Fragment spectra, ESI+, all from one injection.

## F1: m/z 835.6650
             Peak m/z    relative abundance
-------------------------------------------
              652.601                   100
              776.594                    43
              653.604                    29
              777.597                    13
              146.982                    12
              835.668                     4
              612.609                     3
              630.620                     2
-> [M+Na]+ of SM 42:2;O2, C47H93N2O6P. Confidence 0.92. tR 23.1 min.
Assigned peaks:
146.982 C2H5NaO4P+
776.594 C44H84NNaO6P+ loss of C3H9N
835.668 C47H93N2NaO6P+ (precursor)

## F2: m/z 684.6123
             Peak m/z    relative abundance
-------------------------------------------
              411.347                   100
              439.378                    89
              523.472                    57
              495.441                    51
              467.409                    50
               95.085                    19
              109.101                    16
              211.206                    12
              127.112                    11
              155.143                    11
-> Level 3: TG 38:0 | C41H78O6 | [M+NH4]+. tR 25.2 min.
Assigned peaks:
95.085 C7H11+
109.101 C8H13+
127.112 C8H15O+
155.143 C10H19O+
211.206 C14H27O+
411.347 C25H47O4+
439.378 C27H51O4+
467.409 C29H55O4+
495.441 C31H59O4+
523.472 C33H63O4+

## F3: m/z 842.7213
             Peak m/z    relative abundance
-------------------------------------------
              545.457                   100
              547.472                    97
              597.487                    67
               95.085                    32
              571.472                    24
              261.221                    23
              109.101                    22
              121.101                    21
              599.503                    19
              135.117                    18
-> Level 3: TG 50:5 | C53H92O6 | [M+NH4]+. Only the total of carbons and double bonds is known. tR 26.2 min.
Assigned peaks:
95.085 C7H11+
109.101 C8H13+
121.101 C9H13+
135.117 C10H15+
261.221 C18H29O+
545.457 C35H61O4+
547.472 C35H63O4+
571.472 C37H63O4+
597.487 C39H65O4+
599.503 C39H67O4+

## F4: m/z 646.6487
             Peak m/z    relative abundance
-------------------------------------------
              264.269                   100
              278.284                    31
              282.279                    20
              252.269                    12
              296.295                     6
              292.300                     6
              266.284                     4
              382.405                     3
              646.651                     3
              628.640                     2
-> Cer 43:1;O2, C43H85NO3, [M+H-H2O]+; ceramide by its class-specific fragments. tR 25.6 min.
Assigned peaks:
252.269 C17H34N+
264.269 C18H34N+
278.284 C19H36N+
282.279 C18H36NO+
292.300 C20H38N+
296.295 C19H38NO+
646.651 C43H84NO2+ (precursor)

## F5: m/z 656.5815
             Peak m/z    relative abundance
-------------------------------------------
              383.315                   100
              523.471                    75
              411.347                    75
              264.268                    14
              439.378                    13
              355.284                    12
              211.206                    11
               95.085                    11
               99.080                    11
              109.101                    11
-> [M+NH4]+ of TG 36:0, C39H74O6 (rule-based lipid annotation). tR 24.5 min.
Assigned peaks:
95.085 C7H11+
99.080 C6H11O+
109.101 C8H13+
211.206 C14H27O+
264.268 C18H34N+
355.284 C21H39O4+
383.315 C23H43O4+
411.347 C25H47O4+
439.378 C27H51O4+
523.471 C33H63O4+

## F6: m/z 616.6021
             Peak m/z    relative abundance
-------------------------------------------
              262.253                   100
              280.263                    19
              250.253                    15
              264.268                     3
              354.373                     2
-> Ion formula C41H78NO2+; adduct and structure open. Class: Fatty Acyls. Confidence 0.99. tR 24.1 min.
Assigned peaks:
250.253 C17H32N+
262.253 C18H32N+
280.263 C18H34NO+

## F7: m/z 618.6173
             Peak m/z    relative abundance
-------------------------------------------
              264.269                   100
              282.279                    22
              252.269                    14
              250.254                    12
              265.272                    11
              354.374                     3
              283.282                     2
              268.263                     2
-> Lipid: Cer 18:1;O2/23:0 (C41H81NO3, [M+H-H2O]+). tR 24.8 min.
Assigned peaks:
250.254 C17H32N+
252.269 C17H34N+
264.269 C18H34N+
282.279 C18H36NO+

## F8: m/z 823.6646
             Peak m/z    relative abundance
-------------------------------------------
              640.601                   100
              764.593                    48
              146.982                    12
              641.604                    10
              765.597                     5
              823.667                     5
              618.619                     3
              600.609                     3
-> Ion C46H93N2NaO6P+, likely [M+Na]+ of C46H93N2O6P; structure open. Class: Sphingolipids. Confidence 0.92. tR 23.7 min.
Assigned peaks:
146.982 C2H5NaO4P+
764.593 C43H84NNaO6P+ loss of C3H9N
823.667 C46H93N2NaO6P+ (precursor)

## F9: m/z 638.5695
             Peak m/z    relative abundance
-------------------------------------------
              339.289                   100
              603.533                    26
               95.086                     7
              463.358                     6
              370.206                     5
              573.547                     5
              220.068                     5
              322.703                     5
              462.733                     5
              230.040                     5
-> DG 18:1_18:1, C39H72O5, [M+NH4]+; diacylglycerol by its class-specific fragments. tR 23.3 min.
Assigned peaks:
95.086 C7H11+
339.289 C21H39O3+
603.533 C39H71O4+ loss of H2O + NH3

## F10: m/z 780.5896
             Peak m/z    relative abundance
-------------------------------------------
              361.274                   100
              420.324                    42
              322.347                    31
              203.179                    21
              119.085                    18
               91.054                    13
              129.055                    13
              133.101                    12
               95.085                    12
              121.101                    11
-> Ion formula C45H83NO7P+; adduct and structure open. Confidence 1.00. tR 23.0 min.
Assigned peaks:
91.054 C7H7+
95.085 C7H11+
119.085 C9H11+
121.101 C9H13+
129.055 C6H9O3+
133.101 C10H13+
203.179 C15H23+
322.347 C22H44N+
361.274 C23H37O3+
420.324 C22H47NO4P+

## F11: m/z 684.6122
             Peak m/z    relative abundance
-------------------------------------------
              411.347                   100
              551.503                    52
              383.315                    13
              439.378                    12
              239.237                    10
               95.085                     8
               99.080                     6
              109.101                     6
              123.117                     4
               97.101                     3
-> Lipid: TG 38:0 (C41H78O6, [M+NH4]+). Only the total of carbons and double bonds is known. tR 25.3 min.
Assigned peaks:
95.085 C7H11+
99.080 C6H11O+
109.101 C8H13+
123.117 C9H15+
239.237 C16H31O+
383.315 C23H43O4+
411.347 C25H47O4+
439.378 C27H51O4+
551.503 C35H67O4+

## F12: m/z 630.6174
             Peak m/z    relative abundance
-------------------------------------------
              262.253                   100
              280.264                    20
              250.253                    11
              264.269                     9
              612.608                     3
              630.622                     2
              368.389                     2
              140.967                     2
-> Ion formula C42H80NO2+; adduct and structure open. Class: Fatty Acyls. Confidence 1.00. tR 24.7 min.
Assigned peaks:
250.253 C17H32N+
262.253 C18H32N+
264.269 C18H34N+
280.264 C18H34NO+
630.622 C42H80NO2+ (precursor)

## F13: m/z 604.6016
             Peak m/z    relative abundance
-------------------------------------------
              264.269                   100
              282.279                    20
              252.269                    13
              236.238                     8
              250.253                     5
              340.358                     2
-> Cer 18:1;O2/22:0, C40H79NO3, [M+H-H2O]+; ceramide by its class-specific fragments. tR 24.4 min.
Assigned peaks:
236.238 C16H30N+
250.253 C17H32N+
252.269 C17H34N+
264.269 C18H34N+
282.279 C18H36NO+

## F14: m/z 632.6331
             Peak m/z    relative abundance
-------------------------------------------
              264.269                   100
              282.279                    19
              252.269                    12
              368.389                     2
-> Fragments are those of a ceramide. Mass fits Cer 18:1;O2/24:0, C42H83NO3, as [M+H-H2O]+. Double-bond positions are not determined. tR 25.4 min.
Assigned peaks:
252.269 C17H34N+
264.269 C18H34N+
282.279 C18H36NO+

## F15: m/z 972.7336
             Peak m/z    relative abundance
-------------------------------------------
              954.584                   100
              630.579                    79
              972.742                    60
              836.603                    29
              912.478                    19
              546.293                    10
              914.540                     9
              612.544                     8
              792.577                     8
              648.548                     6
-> Not annotated. tR 23.0 min.

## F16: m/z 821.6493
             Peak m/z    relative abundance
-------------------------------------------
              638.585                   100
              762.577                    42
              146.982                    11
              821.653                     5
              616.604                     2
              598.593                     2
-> Ion C46H91N2NaO6P+, likely [M+Na]+ of C46H91N2O6P; structure open. Class: Sphingolipids. Confidence 0.99. tR 22.9 min.
Assigned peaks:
146.982 C2H5NaO4P+
762.577 C43H82NNaO6P+ loss of C3H9N
821.653 C46H91N2NaO6P+ (precursor)

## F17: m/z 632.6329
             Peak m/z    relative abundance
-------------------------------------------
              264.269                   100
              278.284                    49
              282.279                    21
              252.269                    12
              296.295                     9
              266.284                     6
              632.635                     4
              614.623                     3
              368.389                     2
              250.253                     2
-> [M+H-H2O]+ of Cer 42:1;O2, C42H83NO3 (rule-based lipid annotation). tR 25.1 min.
Assigned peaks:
252.269 C17H34N+
264.269 C18H34N+
266.284 C18H36N+
278.284 C19H36N+
282.279 C18H36NO+
296.295 C19H38NO+
632.635 C42H82NO2+ (precursor)

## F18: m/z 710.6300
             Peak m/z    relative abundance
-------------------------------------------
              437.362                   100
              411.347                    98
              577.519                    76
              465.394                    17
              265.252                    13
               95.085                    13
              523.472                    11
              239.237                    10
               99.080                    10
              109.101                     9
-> Lipid: TG 40:1 (C43H80O6, [M+NH4]+). tR 25.3 min.
Assigned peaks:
95.085 C7H11+
99.080 C6H11O+
109.101 C8H13+
239.237 C16H31O+
265.252 C18H33O+
411.347 C25H47O4+
437.362 C27H49O4+
465.394 C29H53O4+
523.472 C33H63O4+
577.519 C37H69O4+

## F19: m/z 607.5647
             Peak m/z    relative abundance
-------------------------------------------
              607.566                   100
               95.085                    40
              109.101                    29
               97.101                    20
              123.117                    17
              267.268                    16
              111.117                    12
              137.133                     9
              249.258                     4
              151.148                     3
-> Ion formula C39H75O4+; adduct and structure open. Class: Glycerolipids. Confidence 1.00. tR 25.0 min.
Assigned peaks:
95.085 C7H11+
97.101 C7H13+
109.101 C8H13+
111.117 C8H15+
123.117 C9H15+
137.133 C10H17+
151.148 C11H19+
249.258 C18H33+
267.268 C18H35O+
607.566 C39H75O4+ (precursor)

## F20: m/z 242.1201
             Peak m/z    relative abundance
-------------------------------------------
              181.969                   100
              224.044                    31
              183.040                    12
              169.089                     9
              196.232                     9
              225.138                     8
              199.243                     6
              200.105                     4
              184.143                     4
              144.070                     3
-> Unassigned. tR 25.9 min.

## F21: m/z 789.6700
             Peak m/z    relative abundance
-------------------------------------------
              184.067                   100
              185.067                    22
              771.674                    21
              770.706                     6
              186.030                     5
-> Unknown. tR 23.3 min.

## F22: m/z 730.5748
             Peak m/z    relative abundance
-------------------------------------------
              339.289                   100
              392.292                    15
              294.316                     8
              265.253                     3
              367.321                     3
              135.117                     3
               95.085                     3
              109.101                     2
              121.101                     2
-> Ion formula C41H81NO7P+; adduct and structure open. Class: Glycerophospholipids. Confidence 1.00. tR 22.9 min.
Assigned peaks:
294.316 C20H40N+
339.289 C21H39O3+
392.292 C20H43NO4P+

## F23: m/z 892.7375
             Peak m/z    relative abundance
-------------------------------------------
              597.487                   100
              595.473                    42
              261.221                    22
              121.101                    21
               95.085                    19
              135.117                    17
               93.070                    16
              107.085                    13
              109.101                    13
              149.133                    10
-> [M+NH4]+ of TG 54:8, C57H94O6 (rule-based lipid annotation). tR 25.9 min.
Assigned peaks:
93.070 C7H9+
95.085 C7H11+
107.085 C8H11+
109.101 C8H13+
121.101 C9H13+
135.117 C10H15+
149.133 C11H17+
261.221 C18H29O+
595.473 C39H63O4+
597.487 C39H65O4+

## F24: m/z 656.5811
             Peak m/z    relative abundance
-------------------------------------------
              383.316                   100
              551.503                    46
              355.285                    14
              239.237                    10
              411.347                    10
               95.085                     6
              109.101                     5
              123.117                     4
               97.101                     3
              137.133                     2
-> Ion C39H78NO6+, likely [M+NH4]+ of C39H74O6; structure open. Class: Glycerolipids. Confidence 0.99. tR 24.6 min.
Assigned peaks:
95.085 C7H11+
109.101 C8H13+
239.237 C16H31O+
355.285 C21H39O4+
383.316 C23H43O4+
411.347 C25H47O4+
551.503 C35H67O4+

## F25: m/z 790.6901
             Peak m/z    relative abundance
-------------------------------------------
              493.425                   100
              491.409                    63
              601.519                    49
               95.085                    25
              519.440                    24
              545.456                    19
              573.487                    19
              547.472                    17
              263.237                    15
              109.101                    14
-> Lipid: TG 46:3 (C49H88O6, [M+NH4]+). tR 26.0 min.
Assigned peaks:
95.085 C7H11+
109.101 C8H13+
263.237 C18H31O+
491.409 C31H55O4+
493.425 C31H57O4+
519.440 C33H59O4+
545.456 C35H61O4+
547.472 C35H63O4+
573.487 C37H65O4+
601.519 C39H69O4+

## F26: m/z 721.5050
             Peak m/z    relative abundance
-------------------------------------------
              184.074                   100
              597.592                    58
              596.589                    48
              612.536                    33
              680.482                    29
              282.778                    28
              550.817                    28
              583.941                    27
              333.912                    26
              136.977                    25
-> No annotation. tR 22.8 min.

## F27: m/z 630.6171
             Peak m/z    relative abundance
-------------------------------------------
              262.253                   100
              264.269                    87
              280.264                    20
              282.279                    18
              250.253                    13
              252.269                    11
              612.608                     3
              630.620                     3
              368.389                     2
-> Level 3: Cer 42:2;O2 | C42H81NO3 | [M+H-H2O]+. tR 24.5 min.
Assigned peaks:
250.253 C17H32N+
252.269 C17H34N+
262.253 C18H32N+
264.269 C18H34N+
280.264 C18H34NO+
282.279 C18H36NO+
630.620 C42H80NO2+ (precursor)

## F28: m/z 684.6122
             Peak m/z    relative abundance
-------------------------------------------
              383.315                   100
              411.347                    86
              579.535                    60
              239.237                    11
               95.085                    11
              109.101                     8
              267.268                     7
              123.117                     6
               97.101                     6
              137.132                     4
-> Ion C41H82NO6+, likely [M+NH4]+ of C41H78O6; structure open. Class: Glycerolipids. Confidence 0.97. tR 25.5 min.
Assigned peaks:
95.085 C7H11+
97.101 C7H13+
109.101 C8H13+
123.117 C9H15+
239.237 C16H31O+
267.268 C18H35O+
383.315 C23H43O4+
411.347 C25H47O4+
579.535 C37H71O4+

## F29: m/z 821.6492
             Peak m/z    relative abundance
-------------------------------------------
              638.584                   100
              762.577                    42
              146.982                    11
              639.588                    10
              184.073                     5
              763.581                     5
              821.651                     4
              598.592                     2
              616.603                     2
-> Ion C46H91N2NaO6P+, likely [M+Na]+ of C46H91N2O6P; structure open. Class: Sphingolipids. Confidence 0.99. tR 22.8 min.
Assigned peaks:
146.982 C2H5NaO4P+
638.584 C41H77NNaO2+
762.577 C43H82NNaO6P+ loss of C3H9N
821.651 C46H91N2NaO6P+ (precursor)

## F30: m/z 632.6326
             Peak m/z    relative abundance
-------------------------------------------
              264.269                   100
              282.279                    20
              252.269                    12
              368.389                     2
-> Head-group and chain ions give ceramide: Cer 18:1;O2/24:0, C42H83NO3, [M+H-H2O]+. tR 25.3 min.
Assigned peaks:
252.269 C17H34N+
264.269 C18H34N+
282.279 C18H36NO+

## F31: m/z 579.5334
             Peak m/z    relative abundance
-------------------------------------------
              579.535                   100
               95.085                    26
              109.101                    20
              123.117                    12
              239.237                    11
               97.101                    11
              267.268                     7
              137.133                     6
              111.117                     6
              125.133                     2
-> Ion formula C37H71O4+; adduct and structure open. Confidence 1.00. tR 24.1 min.
Assigned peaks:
95.085 C7H11+
97.101 C7H13+
109.101 C8H13+
111.117 C8H15+
123.117 C9H15+
125.133 C9H17+
137.133 C10H17+
239.237 C16H31O+
267.268 C18H35O+
579.535 C37H71O4+ (precursor)

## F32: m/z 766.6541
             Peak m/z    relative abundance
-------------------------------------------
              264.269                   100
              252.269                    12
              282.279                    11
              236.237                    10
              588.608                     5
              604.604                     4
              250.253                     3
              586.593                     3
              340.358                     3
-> Ion C46H88NO7+, likely [M+H-H2O]+ of C46H89NO8; structure open. Confidence 0.98. tR 23.5 min.
Assigned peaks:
236.237 C16H30N+
252.269 C17H34N+
264.269 C18H34N+
282.279 C18H36NO+
588.608 C40H78NO+

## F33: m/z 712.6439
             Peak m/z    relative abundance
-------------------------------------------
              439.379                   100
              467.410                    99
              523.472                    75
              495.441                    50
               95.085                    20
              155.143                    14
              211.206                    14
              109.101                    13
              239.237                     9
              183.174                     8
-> triacylglycerol; TG 40:0; C43H82O6; [M+NH4]+. tR 25.8 min.
Assigned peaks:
95.085 C7H11+
109.101 C8H13+
155.143 C10H19O+
183.174 C12H23O+
211.206 C14H27O+
239.237 C16H31O+
439.379 C27H51O4+
467.410 C29H55O4+
495.441 C31H59O4+
523.472 C33H63O4+

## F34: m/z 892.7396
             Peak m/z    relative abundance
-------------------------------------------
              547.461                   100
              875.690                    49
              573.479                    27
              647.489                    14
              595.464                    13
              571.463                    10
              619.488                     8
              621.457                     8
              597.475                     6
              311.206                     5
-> Ion formula C57H98NO6+; adduct and structure open. Class: Glycerolipids. Confidence 0.94. tR 26.3 min.
Assigned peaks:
547.461 C34H61NO4+•
647.489 C42H65NO4+•

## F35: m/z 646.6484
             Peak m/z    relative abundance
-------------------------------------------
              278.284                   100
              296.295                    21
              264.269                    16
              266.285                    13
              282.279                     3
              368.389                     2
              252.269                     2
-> Ion formula C43H84NO2+; adduct and structure open. Class: Sphingolipids. Confidence 0.99. tR 25.5 min.
Assigned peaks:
264.269 C18H34N+
266.285 C18H36N+
278.284 C19H36N+
296.295 C19H38NO+

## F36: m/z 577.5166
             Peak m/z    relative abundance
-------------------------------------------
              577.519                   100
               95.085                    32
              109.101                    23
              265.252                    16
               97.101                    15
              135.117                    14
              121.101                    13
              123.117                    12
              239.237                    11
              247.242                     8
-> Ion formula C37H69O4+; adduct and structure open. Class: Glycerolipids. Confidence 1.00. tR 23.3 min.
Assigned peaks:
95.085 C7H11+
97.101 C7H13+
109.101 C8H13+
121.101 C9H13+
123.117 C9H15+
135.117 C10H15+
239.237 C16H31O+
247.242 C18H31+
265.252 C18H33O+
577.519 C37H69O4+ (precursor)

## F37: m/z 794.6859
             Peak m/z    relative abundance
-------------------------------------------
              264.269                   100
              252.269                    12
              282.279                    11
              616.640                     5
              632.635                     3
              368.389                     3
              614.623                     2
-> Ion C48H92NO7+, likely [M+H-H2O]+ of C48H93NO8; structure open. Class: Sphingolipids. Confidence 0.99. tR 24.4 min.
Assigned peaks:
252.269 C17H34N+
264.269 C18H34N+
282.279 C18H36NO+
616.640 C42H82NO+

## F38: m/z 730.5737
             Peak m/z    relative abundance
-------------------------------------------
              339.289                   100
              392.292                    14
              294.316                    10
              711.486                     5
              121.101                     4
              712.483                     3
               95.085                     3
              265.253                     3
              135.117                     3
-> Ion formula C41H81NO7P+; adduct and structure open. Class: Glycerophospholipids. Confidence 1.00. tR 23.1 min.
Assigned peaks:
294.316 C20H40N+
339.289 C21H39O3+
392.292 C20H43NO4P+

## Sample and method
Source: Homo sapiens
Mass spectrometer: LTQ Velos ETD
Material: blood plasma
Clinical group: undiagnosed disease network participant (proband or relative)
Method: LC-MS/MS lipidomics, positive mode
Dataset: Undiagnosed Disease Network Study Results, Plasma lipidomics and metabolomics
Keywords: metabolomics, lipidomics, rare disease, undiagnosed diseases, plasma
